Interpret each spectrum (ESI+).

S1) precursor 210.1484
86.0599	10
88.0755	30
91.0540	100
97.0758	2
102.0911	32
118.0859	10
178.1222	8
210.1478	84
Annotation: Ion formula C12H20NO2+; adduct and structure open. Class: Benzene and substituted derivatives. It comes off at 48 s.
Chance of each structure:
- 2-methoxy-N-(2-phenylmethoxyethyl)ethanamine, COCCNCCOCc1ccccc1 as [M+H]+, p=0.34
- benzyl-bis(2-hydroxyethyl)-methylazanium, C[N+](CCO)(CCO)Cc1ccccc1 as [M]+, p=0.06
- 2-[benzyl(2-methoxyethyl)amino]ethanol, COCCN(CCO)Cc1ccccc1 as [M+H]+, p=0.06
- none of these, p=0.54
Fragment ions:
- 86.0599 C4H8NO+
- 88.0755 C4H10NO+
- 91.0540 C7H7+
- 102.0911 C5H12NO+
- 118.0859 C5H12NO2+ loss of C7H8
- 178.1222 C11H16NO+ loss of CH4O
- 210.1478 C12H20NO2+ precursor

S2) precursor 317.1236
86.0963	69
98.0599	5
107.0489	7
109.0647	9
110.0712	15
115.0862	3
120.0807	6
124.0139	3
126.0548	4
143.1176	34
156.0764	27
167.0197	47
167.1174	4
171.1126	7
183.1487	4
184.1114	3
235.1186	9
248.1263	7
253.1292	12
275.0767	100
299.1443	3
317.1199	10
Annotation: C15H17N4O4+; most likely C15H16N4O4 as [M+H]+. No structure assigned. It comes off at 131 s.
Fragment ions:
- 86.0963 C5H12N+
- 98.0599 C5H8NO+
- 107.0489 C7H7O+
- 109.0647 C7H9O+
- 110.0712 C5H8N3+
- 120.0807 C8H10N+
- 156.0764 C6H10N3O2+
- 167.0197 C5H3N4O3+
- 235.1186 C11H15N4O2+ loss of C4H2O2
- 275.0767 C12H11N4O4+ loss of C3H6
- 317.1199 C15H17N4O4+ precursor

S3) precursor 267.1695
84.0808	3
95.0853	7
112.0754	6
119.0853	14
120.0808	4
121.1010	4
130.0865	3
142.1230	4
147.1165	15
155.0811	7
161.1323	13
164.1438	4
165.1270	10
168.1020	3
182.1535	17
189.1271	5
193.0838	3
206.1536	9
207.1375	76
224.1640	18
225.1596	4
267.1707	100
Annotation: Ion formula C14H23N2O3+; adduct and structure open. Class: Diazines. It comes off at 149 s.
Fragment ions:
- 84.0808 C5H10N+
- 95.0853 C7H11+
- 112.0754 C6H10NO+
- 119.0853 C9H11+
- 120.0808 C8H10N+
- 121.1010 C9H13+
- 130.0865 C6H12NO2+
- 142.1230 C8H16NO+
- 147.1165 C11H15+
- 155.0811 C7H11N2O2+
- 161.1323 C12H17+
- 164.1438 C11H18N+
- 165.1270 C11H17O+
- 168.1020 C9H14NO2+ loss of C5H9NO
- 182.1535 C11H20NO+ loss of C3H3NO2
- 189.1271 C13H17O+ loss of CH6N2O2
- 206.1536 C13H20NO+ loss of CH3NO2
- 207.1375 C13H19O2+ loss of CH4N2O
- 224.1640 C13H22NO2+ loss of HNCO
- 225.1596 C12H21N2O2+ loss of C2H2O
- 267.1707 C14H23N2O3+ precursor

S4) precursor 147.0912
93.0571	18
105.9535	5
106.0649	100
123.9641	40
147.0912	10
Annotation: Ion formula C9H11N2+; adduct and structure open. It comes off at 164 s.
Fragment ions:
- 93.0571 C6H7N+•
- 106.0649 C7H8N+ loss of C2H3N
- 147.0912 C9H11N2+ precursor

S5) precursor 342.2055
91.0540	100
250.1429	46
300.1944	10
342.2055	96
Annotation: Ion formula C21H28NO3+; adduct and structure open. It comes off at 165 s.
Fragment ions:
- 91.0540 C7H7+
- 250.1429 C14H20NO3+ loss of C7H8
- 300.1944 C19H26NO2+ loss of C2H2O
- 342.2055 C21H28NO3+ precursor

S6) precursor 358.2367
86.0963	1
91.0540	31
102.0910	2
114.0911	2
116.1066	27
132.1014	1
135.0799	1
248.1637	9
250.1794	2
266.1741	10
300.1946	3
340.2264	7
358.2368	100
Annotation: Ion formula C22H32NO3+; adduct and structure open. Class: Benzene and substituted derivatives. It comes off at 167 s.
Fragment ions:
- 91.0540 C7H7+
- 102.0910 C5H12NO+
- 114.0911 C6H12NO+
- 116.1066 C6H14NO+
- 248.1637 C15H22NO2+
- 250.1794 C15H24NO2+
- 266.1741 C15H24NO3+ loss of C7H8
- 300.1946 C19H26NO2+ loss of C3H6O
- 340.2264 C22H30NO2+ loss of H2O
- 358.2368 C22H32NO3+ precursor

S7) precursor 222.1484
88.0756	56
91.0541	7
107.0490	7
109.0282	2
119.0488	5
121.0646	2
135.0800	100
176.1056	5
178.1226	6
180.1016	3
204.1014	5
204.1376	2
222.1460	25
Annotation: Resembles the [M+H]+ spectrum of Filenadol (CC(O)C(c1ccc2c(c1)OCO2)N1CCOCC1, m/z 266.1387); the precursor differs by -CO2. (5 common, 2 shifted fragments) Ion C13H20NO2+, neutral C13H19NO2. The link is tentative. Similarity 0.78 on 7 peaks. It comes off at 168 s.
Fragment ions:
- 88.0756 C4H10NO+
- 91.0541 C7H7+
- 107.0490 C7H7O+
- 119.0488 C8H7O+
- 121.0646 C8H9O+
- 135.0800 C9H11O+ loss of C4H9NO
- 222.1460 C13H20NO2+ precursor

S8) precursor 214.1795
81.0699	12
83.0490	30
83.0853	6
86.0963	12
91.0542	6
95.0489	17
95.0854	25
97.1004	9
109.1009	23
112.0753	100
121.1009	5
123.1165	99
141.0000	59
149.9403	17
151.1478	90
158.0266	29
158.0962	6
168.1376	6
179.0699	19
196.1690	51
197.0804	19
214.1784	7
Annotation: Ion formula C12H24NO2+; adduct and structure open. It comes off at 183 s.
Fragment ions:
- 81.0699 C6H9+
- 83.0490 C5H7O+
- 83.0853 C6H11+
- 86.0963 C5H12N+
- 91.0542 C7H7+
- 95.0489 C6H7O+
- 95.0854 C7H11+
- 97.1004 C7H13+
- 109.1009 C8H13+
- 112.0753 C6H10NO+
- 121.1009 C9H13+ loss of C3H11NO2
- 123.1165 C9H15+ loss of C3H9NO2
- 151.1478 C11H19+ loss of CH5NO2
- 168.1376 C10H18NO+ loss of C2H6O
- 196.1690 C12H22NO+ loss of H2O
- 214.1784 C12H24NO2+ precursor

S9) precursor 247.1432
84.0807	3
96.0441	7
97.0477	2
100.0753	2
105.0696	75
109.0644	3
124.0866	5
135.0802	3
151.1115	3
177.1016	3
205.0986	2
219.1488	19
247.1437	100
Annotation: Ion formula C14H19N2O2+; adduct and structure open. It comes off at 198 s.
Fragment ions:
- 84.0807 C5H10N+
- 96.0441 C5H6NO+
- 105.0696 C8H9+
- 151.1115 C10H15O+ loss of C4H4N2O
- 219.1488 C13H19N2O+ loss of CO
- 247.1437 C14H19N2O2+ precursor

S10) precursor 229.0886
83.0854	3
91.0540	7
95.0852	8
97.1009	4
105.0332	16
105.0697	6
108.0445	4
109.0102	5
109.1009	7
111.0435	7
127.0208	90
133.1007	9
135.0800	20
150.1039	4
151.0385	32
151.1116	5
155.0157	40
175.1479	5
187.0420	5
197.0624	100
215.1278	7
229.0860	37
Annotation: C11H17O3S+; most likely C11H16O3S as [M+H]+. No structure assigned. It comes off at 216 s.
Fragment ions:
- 91.0540 C7H7+
- 95.0852 C7H11+
- 105.0332 C7H5O+
- 105.0697 C8H9+
- 109.0102 C6H5S+
- 109.1009 C8H13+
- 111.0435 C6H7O2+
- 127.0208 C6H7OS+
- 133.1007 C10H13+ loss of CH4O3S
- 135.0800 C9H11O+ loss of C2H6O2S
- 151.0385 C8H7O3+ loss of C3H10S
- 151.1116 C10H15O+ loss of CH2O2S
- 155.0157 C7H7O2S+ loss of C4H10O
- 187.0420 C8H11O3S+ loss of C3H6
- 197.0624 C10H13O2S+ loss of CH4O
- 229.0860 C11H17O3S+ precursor

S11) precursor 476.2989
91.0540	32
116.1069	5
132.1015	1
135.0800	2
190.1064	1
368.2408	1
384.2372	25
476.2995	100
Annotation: Ion formula probably C27H42NO6+. It comes off at 219 s.
Fragment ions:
- 91.0540 C7H7+
- 116.1069 C6H14NO+
- 132.1015 C6H14NO2+
- 135.0800 C9H11O+
- 384.2372 C20H34NO6+ loss of C7H8
- 476.2995 C27H42NO6+ precursor

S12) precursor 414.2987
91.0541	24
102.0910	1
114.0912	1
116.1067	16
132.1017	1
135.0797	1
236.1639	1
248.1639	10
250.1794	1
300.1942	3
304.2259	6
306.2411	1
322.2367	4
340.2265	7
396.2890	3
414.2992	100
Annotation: Ion formula C26H40NO3+; adduct and structure open. It comes off at 233 s.
Fragment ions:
- 91.0541 C7H7+
- 116.1067 C6H14NO+
- 248.1639 C15H22NO2+
- 250.1794 C15H24NO2+
- 300.1942 C19H26NO2+
- 304.2259 C19H30NO2+
- 306.2411 C19H32NO2+
- 322.2367 C19H32NO3+ loss of C7H8
- 340.2265 C22H30NO2+ loss of C4H10O
- 396.2890 C26H38NO2+ loss of H2O
- 414.2992 C26H40NO3+ precursor

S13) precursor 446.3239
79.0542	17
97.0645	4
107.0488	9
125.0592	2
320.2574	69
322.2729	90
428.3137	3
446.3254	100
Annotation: Ion formula C27H44NO4+; adduct and structure open. It comes off at 240 s.
Fragment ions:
- 79.0542 C6H7+
- 97.0645 C6H9O+
- 107.0488 C7H7O+
- 320.2574 C20H34NO2+
- 322.2729 C20H36NO2+
- 446.3254 C27H44NO4+ precursor

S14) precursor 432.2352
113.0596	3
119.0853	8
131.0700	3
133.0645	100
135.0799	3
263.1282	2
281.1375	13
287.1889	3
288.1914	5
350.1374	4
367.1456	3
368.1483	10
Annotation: C24H34NO6+; most likely C24H30O6 as [M+NH4]+. No structure assigned. Class: Benzene and substituted derivatives. It comes off at 299 s.
Chance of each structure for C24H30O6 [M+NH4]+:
- Dimethyldibenzylidene sorbitol, Cc1ccc(C2OC3COC(c4ccc(C)c(C)c4)OC3C(C(O)CO)O2)cc1C, p=0.22
- Cc1ccc(C2OCC(C(O)C(O)C3COC(c4ccc(C)c(C)c4)O3)O2)cc1C, p=0.07
- CCc1ccc(C2OC3COC(c4ccc(CC)cc4)OC3C(C(O)CO)O2)cc1, p=0.06
- Cc1cc(C)cc(C2OC3COC(c4cc(C)cc(C)c4)OC3C(C(O)CO)O2)c1, p=0.05
- none of these, p=0.60
Fragment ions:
- 119.0853 C9H11+
- 133.0645 C9H9O+
- 281.1375 C15H21O5+

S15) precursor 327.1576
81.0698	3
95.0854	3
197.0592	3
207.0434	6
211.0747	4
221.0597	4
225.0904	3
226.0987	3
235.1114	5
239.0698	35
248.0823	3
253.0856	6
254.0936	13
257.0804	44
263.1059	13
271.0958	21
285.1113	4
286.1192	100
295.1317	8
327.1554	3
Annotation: Ion formula C20H23O4+; adduct and structure open. It comes off at 300 s.
Fragment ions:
- 211.0747 C14H11O2+
- 235.1114 C17H15O+ loss of C3H8O3
- 239.0698 C15H11O3+ loss of C5H12O
- 253.0856 C16H13O3+ loss of C4H10O
- 254.0936 C16H14O3+•
- 257.0804 C15H13O4+ loss of C5H10
- 263.1059 C18H15O2+ loss of C2H8O2
- 271.0958 C16H15O4+ loss of C4H8
- 285.1113 C17H17O4+ loss of C3H6
- 286.1192 C17H18O4+•
- 295.1317 C19H19O3+ loss of CH4O
- 327.1554 C20H23O4+ precursor

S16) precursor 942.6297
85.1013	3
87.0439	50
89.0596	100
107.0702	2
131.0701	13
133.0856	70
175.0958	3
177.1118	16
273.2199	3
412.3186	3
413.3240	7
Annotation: C47H92NO17+; most likely C47H88O17 as [M+NH4]+. No structure assigned. It comes off at 306 s.
Chance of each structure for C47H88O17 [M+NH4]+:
- CCCCCCCCCc1ccc(OCCOCCOCCOCCOCCOCCOCCOCCOCCOCCOCCOCCOCCOCCOCCOCCO)cc1, p=0.50
- CCCCCCC(C)(C)c1ccc(OCCOCCOCCOCCOCCOCCOCCOCCOCCOCCOCCOCCOCCOCCOCCOCCO)cc1, p=0.04
- CCCC(C)(CC(C)C)c1ccc(OCCOCCOCCOCCOCCOCCOCCOCCOCCOCCOCCOCCOCCOCCOCCOCCO)cc1, p=0.04
- CCCCCC(C)(CC)c1ccc(OCCOCCOCCOCCOCCOCCOCCOCCOCCOCCOCCOCCOCCOCCOCCOCCO)cc1, p=0.03
- none of these, p=0.39
Fragment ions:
- 87.0439 C4H7O2+
- 89.0596 C4H9O2+
- 131.0701 C6H11O3+
- 133.0856 C6H13O3+
- 177.1118 C8H17O4+
- 413.3240 C24H45O5+

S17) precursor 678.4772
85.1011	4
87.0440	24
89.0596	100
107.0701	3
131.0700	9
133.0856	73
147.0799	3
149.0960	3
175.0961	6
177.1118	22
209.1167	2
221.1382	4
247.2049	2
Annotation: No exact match. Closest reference: Nonoxynol-9, CCCCCCCCCc1ccc(OCCOCCOCCOCCOCCOCCOCCOCCOCCO)cc1 ([M+NH4]+ 634.4525), shifted by +44.0262 (+C2H4O). 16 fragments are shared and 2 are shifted. That gives C35H64O11 ([M+NH4]+). The scaffold is a hypothesis. It comes off at 308 s.
Fragment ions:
- 85.1011 C6H13+
- 87.0440 C4H7O2+
- 89.0596 C4H9O2+
- 107.0701 C4H11O3+
- 131.0700 C6H11O3+
- 133.0856 C6H13O3+
- 147.0799 C10H11O+
- 149.0960 C10H13O+
- 175.0961 C8H15O4+
- 177.1118 C8H17O4+
- 209.1167 C12H17O3+
- 221.1382 C10H21O5+
- 247.2049 C17H27O+

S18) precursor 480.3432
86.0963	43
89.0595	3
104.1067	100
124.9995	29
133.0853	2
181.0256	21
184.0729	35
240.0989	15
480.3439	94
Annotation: Ion formula C24H51NO6P+; adduct and structure open. Class: Glycerophospholipids. It comes off at 312 s.
Fragment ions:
- 86.0963 C5H12N+
- 104.1067 C5H14NO+
- 124.9995 C2H6O4P+
- 181.0256 C5H10O5P+
- 184.0729 C5H15NO4P+
- 240.0989 C8H19NO5P+
- 480.3439 C24H51NO6P+ precursor

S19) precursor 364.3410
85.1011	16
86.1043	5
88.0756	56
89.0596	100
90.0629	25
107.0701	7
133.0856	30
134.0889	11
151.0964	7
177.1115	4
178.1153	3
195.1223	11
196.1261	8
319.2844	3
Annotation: Ion formula C20H46NO4+; adduct and structure open. Class: Organooxygen compounds. It comes off at 312 s.
Fragment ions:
- 85.1011 C6H13+
- 107.0701 C4H11O3+
- 151.0964 C6H15O4+

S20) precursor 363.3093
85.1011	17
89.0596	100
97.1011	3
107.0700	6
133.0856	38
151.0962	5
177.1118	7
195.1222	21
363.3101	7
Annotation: Ion formula C20H43O5+; adduct and structure open. Class: Organooxygen compounds. It comes off at 314 s.
Fragment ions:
- 85.1011 C6H13+
- 107.0700 C4H11O3+
- 151.0962 C6H15O4+
- 195.1222 C8H19O5+
- 363.3101 C20H43O5+ precursor

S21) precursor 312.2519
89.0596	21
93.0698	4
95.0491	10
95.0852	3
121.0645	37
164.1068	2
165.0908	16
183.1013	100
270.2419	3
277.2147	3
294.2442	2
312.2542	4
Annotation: Ion formula C18H34NO3+; adduct and structure open. It comes off at 317 s.
Fragment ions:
- 93.0698 C7H9+
- 95.0491 C6H7O+
- 121.0645 C8H9O+
- 165.0908 C10H13O2+
- 183.1013 C10H15O3+
- 312.2542 C18H34NO3+ precursor

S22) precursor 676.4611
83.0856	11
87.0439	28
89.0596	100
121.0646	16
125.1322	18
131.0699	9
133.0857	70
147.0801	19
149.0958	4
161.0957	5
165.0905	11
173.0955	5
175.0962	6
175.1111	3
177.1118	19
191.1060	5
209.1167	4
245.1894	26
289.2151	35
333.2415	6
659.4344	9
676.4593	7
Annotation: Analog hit: Nonoxynol-9 | CCCCCCCCCc1ccc(OCCOCCOCCOCCOCCOCCOCCOCCOCCO)cc1 | [M+NH4]+ | delta +42.0106 | +C2H2O. 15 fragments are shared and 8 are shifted. So [M+NH4]+ of C35H62O11. Treat the relationship as a lead only. It comes off at 318 s.
Fragment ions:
- 87.0439 C4H7O2+
- 89.0596 C4H9O2+
- 121.0646 C8H9O+
- 131.0699 C6H11O3+
- 133.0857 C6H13O3+
- 147.0801 C10H11O+
- 149.0958 C10H13O+
- 161.0957 C11H13O+
- 165.0905 C10H13O2+
- 175.0962 C8H15O4+
- 177.1118 C8H17O4+
- 191.1060 C12H15O2+
- 209.1167 C12H17O3+
- 289.2151 C19H29O2+
- 333.2415 C21H33O3+
- 659.4344 C35H63O11+ loss of NH3
- 676.4593 C35H66NO11+ precursor

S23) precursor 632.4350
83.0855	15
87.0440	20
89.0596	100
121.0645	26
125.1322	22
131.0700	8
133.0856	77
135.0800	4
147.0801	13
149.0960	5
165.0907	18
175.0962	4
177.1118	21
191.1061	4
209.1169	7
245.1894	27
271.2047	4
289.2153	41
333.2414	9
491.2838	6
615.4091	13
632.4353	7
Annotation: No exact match. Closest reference: Nonoxynol-9, CCCCCCCCCc1ccc(OCCOCCOCCOCCOCCOCCOCCOCCOCCO)cc1 ([M+NH4]+ 634.4525), shifted by -2.0157 (-H2). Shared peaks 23, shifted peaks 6. Likely C33H58O10, observed as [M+NH4]+. Probably two fewer hydrogens (one more ring or double bond); the site is not known. The formula is firmer than the structure. It comes off at 324 s.
Fragment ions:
- 83.0855 C6H11+
- 87.0440 C4H7O2+
- 89.0596 C4H9O2+
- 121.0645 C8H9O+
- 131.0700 C6H11O3+
- 133.0856 C6H13O3+
- 135.0800 C9H11O+
- 147.0801 C10H11O+
- 149.0960 C10H13O+
- 165.0907 C10H13O2+
- 175.0962 C8H15O4+
- 177.1118 C8H17O4+
- 191.1061 C12H15O2+
- 209.1169 C12H17O3+
- 245.1894 C17H25O+
- 271.2047 C19H27O+
- 289.2153 C19H29O2+
- 333.2414 C21H33O3+
- 491.2838 C24H43O10+
- 615.4091 C33H59O10+ loss of NH3
- 632.4353 C33H62NO10+ precursor

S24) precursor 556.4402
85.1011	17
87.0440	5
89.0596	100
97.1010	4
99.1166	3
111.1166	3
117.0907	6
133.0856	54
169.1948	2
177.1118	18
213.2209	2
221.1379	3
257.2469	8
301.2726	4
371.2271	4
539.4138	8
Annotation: Ion formula C28H62NO9+; adduct and structure open. Class: Organooxygen compounds. It comes off at 324 s.
Fragment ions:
- 85.1011 C6H13+
- 87.0440 C4H7O2+
- 89.0596 C4H9O2+
- 97.1010 C7H13+
- 117.0907 C6H13O2+
- 133.0856 C6H13O3+
- 177.1118 C8H17O4+
- 257.2469 C16H33O2+
- 301.2726 C18H37O3+
- 371.2271 C16H35O9+
- 539.4138 C28H59O9+ loss of NH3

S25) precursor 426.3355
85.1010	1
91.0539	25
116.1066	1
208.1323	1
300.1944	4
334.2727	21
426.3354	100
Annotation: Ion formula C28H44NO2+; adduct and structure open. Class: Benzene and substituted derivatives. It comes off at 327 s.
Fragment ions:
- 85.1010 C6H13+
- 91.0539 C7H7+
- 116.1066 C6H14NO+
- 300.1944 C19H26NO2+
- 334.2727 C21H36NO2+ loss of C7H8
- 426.3354 C28H44NO2+ precursor

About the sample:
Source: Homo sapiens
Mass spectrometer: Q Exactive
Sample: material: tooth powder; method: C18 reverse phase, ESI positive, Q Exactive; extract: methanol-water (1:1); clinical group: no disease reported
Title: phase2 1000 teeth
Repository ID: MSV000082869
